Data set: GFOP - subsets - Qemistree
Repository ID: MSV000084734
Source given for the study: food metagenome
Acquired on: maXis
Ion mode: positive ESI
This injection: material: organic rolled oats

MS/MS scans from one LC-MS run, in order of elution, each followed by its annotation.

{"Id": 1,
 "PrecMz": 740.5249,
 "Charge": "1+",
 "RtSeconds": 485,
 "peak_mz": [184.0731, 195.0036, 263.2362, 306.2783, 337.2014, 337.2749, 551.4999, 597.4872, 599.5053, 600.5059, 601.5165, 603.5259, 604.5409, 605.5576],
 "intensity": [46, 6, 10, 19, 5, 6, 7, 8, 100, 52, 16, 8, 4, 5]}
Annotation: The ion is C41H75NO8P+. Class: Glycerophospholipids.
Assigned peaks: 601.5165: C39H69O4+; 599.5053: C39H67O4+; 551.4999: C35H67O4+; 337.2014: C19H29O5+; 306.2783: C20H36NO+; 263.2362: C18H31O+; 184.0731: C5H15NO4P+

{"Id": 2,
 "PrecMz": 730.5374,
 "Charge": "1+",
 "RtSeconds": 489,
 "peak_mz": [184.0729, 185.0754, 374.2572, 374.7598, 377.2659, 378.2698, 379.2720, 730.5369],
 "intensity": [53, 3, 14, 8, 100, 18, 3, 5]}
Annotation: Level 3: PC 32:2 | C40H76NO8P | [M+H]+.
Assigned peaks: 730.5369: C40H77NO8P+ precursor; 377.2659: C23H37O4+; 184.0729: C5H15NO4P+

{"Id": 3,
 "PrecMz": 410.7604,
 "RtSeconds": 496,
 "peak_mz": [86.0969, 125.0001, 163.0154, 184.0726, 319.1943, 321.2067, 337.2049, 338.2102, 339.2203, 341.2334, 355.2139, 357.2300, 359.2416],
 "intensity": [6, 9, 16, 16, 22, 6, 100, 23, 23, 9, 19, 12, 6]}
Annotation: No confident match or formula.

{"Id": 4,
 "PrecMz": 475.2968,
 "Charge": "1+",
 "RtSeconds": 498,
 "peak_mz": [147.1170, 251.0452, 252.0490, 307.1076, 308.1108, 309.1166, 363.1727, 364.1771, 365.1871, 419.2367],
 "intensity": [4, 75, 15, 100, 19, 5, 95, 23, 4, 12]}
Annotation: Ion C28H44O4P+, likely [M+H]+ of C28H43O4P; structure open. Class: Organic phosphoric acids and derivatives.
Structure candidates for C28H43O4P [M+H]+, most likely first: 0.30 bis(2,4-ditert-butylphenyl) hydrogen phosphate, CC(C)(C)c1ccc(OP(=O)(O)Oc2ccc(C(C)(C)C)cc2C(C)(C)C)c(C(C)(C)C)c1; 0.07 bis(2,6-ditert-butylphenyl) hydrogen phosphate, CC(C)(C)c1cccc(C(C)(C)C)c1OP(=O)(O)Oc1c(C(C)(C)C)cccc1C(C)(C)C; 0.04 CC(C)(C)CC(C)(C)c1ccc(OP(=O)(O)Oc2ccc(C(C)(C)CC(C)(C)C)cc2)cc1; 0.03 bis(3,5-ditert-butylphenyl) hydrogen phosphate, CC(C)(C)c1cc(OP(=O)(O)Oc2cc(C(C)(C)C)cc(C(C)(C)C)c2)cc(C(C)(C)C)c1; 0.56 not listed
Assigned peaks: 365.1871: C20H30O4P+; 363.1727: C20H28O4P+; 307.1076: C16H20O4P+; 251.0452: C12H12O4P+; 147.1170: C11H15+

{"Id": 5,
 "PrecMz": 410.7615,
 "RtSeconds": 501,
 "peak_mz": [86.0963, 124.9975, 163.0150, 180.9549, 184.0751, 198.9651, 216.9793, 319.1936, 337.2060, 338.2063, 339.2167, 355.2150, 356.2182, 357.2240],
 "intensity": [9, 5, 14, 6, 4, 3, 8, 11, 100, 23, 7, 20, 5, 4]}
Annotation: Not annotated.

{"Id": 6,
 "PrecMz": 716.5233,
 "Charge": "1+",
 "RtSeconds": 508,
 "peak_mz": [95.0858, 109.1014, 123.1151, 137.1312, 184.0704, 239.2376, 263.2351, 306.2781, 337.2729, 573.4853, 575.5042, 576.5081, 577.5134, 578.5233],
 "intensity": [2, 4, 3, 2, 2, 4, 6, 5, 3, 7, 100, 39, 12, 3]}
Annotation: Fragments are those of a phosphatidylethanolamine. Mass fits PE 34:2, C39H74NO8P, as [M+H]+.
Assigned peaks: 575.5042: C37H67O4+; 573.4853: C37H65O4+; 306.2781: C20H36NO+; 263.2351: C18H31O+; 239.2376: C16H31O+; 109.1014: C8H13+

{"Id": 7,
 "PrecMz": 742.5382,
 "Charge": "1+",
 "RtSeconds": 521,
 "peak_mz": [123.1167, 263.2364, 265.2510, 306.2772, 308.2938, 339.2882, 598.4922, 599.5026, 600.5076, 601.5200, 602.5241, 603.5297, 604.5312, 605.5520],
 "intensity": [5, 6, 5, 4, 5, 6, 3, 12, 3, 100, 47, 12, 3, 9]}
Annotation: Fragments are those of a phosphatidylethanolamine. Mass fits PE 36:3, C41H76NO8P, as [M+H]+.
Assigned peaks: 605.5520: C39H73O4+; 601.5200: C39H69O4+; 599.5026: C39H67O4+; 339.2882: C21H39O3+; 308.2938: C20H38NO+; 306.2772: C20H36NO+; 265.2510: C18H33O+; 263.2364: C18H31O+; 123.1167: C9H15+

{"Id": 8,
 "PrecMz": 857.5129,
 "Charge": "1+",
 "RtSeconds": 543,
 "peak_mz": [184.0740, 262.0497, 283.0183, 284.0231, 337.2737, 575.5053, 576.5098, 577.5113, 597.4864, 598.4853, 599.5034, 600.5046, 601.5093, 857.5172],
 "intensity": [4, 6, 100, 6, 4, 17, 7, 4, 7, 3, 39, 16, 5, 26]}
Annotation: Lipid PI 34:2 (C43H79O13P, [M+Na]+); chains and positions are not fixed.
Assigned peaks: 857.5172: C43H79NaO13P+ precursor; 599.5034: C39H67O4+; 575.5053: C37H67O4+; 283.0183: C6H13NaO9P+

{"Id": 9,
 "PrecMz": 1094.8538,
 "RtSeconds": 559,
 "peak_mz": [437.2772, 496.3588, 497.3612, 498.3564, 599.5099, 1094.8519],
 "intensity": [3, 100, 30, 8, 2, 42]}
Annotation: No annotation.

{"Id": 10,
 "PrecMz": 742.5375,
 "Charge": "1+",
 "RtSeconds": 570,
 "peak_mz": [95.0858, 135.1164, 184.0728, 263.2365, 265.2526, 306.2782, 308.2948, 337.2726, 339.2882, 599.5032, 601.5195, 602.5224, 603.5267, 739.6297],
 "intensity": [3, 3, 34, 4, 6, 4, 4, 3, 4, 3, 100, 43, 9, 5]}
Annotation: The ion is C41H77NO8P+. Class: Glycerophospholipids.
Assigned peaks: 601.5195: C39H69O4+; 306.2782: C20H36NO+; 265.2526: C18H33O+; 263.2365: C18H31O+; 184.0728: C5H15NO4P+

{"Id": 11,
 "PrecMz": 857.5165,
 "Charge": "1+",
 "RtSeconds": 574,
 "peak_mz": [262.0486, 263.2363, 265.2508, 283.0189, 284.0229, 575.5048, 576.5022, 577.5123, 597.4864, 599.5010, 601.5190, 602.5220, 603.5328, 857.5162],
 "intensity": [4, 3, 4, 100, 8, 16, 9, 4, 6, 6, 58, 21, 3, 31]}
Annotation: Ion C43H79NaO13P+, likely [M+Na]+ of C43H79O13P; structure open. Class: Glycerophospholipids.
Assigned peaks: 857.5162: C43H79NaO13P+ precursor; 601.5190: C39H69O4+; 575.5048: C37H67O4+

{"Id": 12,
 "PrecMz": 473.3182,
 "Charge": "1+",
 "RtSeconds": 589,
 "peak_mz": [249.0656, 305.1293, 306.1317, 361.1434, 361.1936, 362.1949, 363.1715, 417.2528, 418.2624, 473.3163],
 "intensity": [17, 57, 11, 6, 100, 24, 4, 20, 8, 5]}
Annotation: Ion C29H46O3P+, likely [M+H]+ of C29H45O3P; structure open. Class: Benzene and substituted derivatives.
Structure candidates for C29H45O3P [M+H]+, most likely first: 0.25 CC(C)(C)c1ccc(OP(C)(=O)Oc2ccc(C(C)(C)C)cc2C(C)(C)C)c(C(C)(C)C)c1; 0.14 bis(2,4-ditert-butylphenyl) methyl phosphite, COP(Oc1ccc(C(C)(C)C)cc1C(C)(C)C)Oc1ccc(C(C)(C)C)cc1C(C)(C)C; 0.11 Cc1cc(C(C)(C)C)c(OP(O)Oc2ccc(C(C)(C)C)cc2C(C)(C)C)c(C(C)(C)C)c1; 0.50 not listed
Assigned peaks: 473.3163: C29H46O3P+ precursor; 417.2528: C25H38O3P+ (C4H8 lost); 361.1936: C21H30O3P+; 305.1293: C17H22O3P+; 249.0656: C13H14O3P+

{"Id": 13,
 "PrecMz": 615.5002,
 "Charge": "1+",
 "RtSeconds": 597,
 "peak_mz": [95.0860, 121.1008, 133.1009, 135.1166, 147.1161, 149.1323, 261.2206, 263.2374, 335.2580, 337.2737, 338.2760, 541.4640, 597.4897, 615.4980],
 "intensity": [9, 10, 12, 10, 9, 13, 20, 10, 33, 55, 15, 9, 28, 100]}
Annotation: Best ion formula, uncertain: C39H67O5+.
Assigned peaks: 615.4980: C39H67O5+ precursor; 597.4897: C39H65O4+ (H2O lost); 337.2737: C21H37O3+; 335.2580: C21H35O3+; 263.2374: C18H31O+; 261.2206: C18H29O+; 149.1323: C11H17+; 147.1161: C11H15+; 135.1166: C10H15+; 133.1009: C10H13+; 121.1008: C9H13+; 95.0860: C7H11+

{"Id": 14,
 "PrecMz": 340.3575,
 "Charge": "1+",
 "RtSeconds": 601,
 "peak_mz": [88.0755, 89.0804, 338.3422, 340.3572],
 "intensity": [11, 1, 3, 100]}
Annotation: The ion is C22H46NO+.
Structure candidates for C22H45NO [M+H]+, most likely first: 0.11 Docosanamide, CCCCCCCCCCCCCCCCCCCCCC(N)=O; 0.03 4-octadecylmorpholine, CCCCCCCCCCCCCCCCCCN1CCOCC1; 0.86 not listed
Assigned peaks: 340.3572: C22H46NO+ precursor; 88.0755: C4H10NO+

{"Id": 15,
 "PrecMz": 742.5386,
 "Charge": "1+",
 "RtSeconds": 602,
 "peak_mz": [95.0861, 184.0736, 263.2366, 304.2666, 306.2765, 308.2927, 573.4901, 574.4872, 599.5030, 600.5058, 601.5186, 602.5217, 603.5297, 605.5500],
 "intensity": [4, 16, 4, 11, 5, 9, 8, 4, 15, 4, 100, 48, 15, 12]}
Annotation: The ion is C41H77NO8P+. Class: Glycerophospholipids.
Assigned peaks: 605.5500: C39H73O4+; 603.5297: C39H71O4+; 601.5186: C39H69O4+; 599.5030: C39H67O4+; 308.2927: C20H38NO+; 263.2366: C18H31O+; 184.0736: C5H15NO4P+; 95.0861: C7H11+

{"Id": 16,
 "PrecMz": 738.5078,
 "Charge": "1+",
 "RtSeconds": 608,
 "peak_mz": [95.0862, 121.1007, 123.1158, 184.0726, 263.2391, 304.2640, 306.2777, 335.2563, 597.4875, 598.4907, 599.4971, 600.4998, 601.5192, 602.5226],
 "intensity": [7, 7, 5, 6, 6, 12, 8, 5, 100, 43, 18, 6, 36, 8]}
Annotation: The ion is C41H73NO8P+. Class: Glycerophospholipids.
Assigned peaks: 601.5192: C39H69O4+; 597.4875: C39H65O4+; 335.2563: C21H35O3+; 306.2777: C20H36NO+; 304.2640: C20H34NO+; 184.0726: C5H15NO4P+; 123.1158: C9H15+; 121.1007: C9H13+; 95.0862: C7H11+

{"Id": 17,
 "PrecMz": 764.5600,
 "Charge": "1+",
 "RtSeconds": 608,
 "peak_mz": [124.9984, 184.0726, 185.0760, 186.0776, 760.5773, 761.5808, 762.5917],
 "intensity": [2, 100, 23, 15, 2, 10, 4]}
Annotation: Level 3: PC O-36:6 | C44H78NO7P | [M+H]+.
Assigned peaks: 184.0726: C5H15NO4P+

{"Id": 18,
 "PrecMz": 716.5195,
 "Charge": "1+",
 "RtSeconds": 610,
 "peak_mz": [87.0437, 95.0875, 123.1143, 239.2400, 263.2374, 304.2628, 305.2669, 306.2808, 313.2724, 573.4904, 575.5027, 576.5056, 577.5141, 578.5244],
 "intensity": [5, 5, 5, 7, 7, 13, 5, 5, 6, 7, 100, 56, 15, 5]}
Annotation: [M+H]+ of PE 34:2, C39H74NO8P (rule-based lipid annotation).
Assigned peaks: 577.5141: C37H69O4+; 575.5027: C37H67O4+; 313.2724: C19H37O3+; 304.2628: C20H34NO+; 263.2374: C18H31O+; 87.0437: C4H7O2+

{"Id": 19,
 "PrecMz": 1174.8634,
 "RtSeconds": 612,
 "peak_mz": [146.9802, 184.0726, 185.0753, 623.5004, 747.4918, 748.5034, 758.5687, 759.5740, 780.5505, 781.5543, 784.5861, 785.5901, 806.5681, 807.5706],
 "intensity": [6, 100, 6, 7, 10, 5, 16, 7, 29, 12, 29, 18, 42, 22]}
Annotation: No annotation.

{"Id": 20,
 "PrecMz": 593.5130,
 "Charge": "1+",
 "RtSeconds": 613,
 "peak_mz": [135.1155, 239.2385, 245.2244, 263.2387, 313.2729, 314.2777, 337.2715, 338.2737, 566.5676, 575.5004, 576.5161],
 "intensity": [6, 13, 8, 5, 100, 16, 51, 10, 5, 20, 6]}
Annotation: Ion C37H69O5+, likely [M+H]+ of C37H68O5; structure open. Class: Glycerolipids.
Assigned peaks: 575.5004: C37H67O4+ (H2O lost); 337.2715: C21H37O3+; 313.2729: C19H37O3+; 245.2244: C18H29+
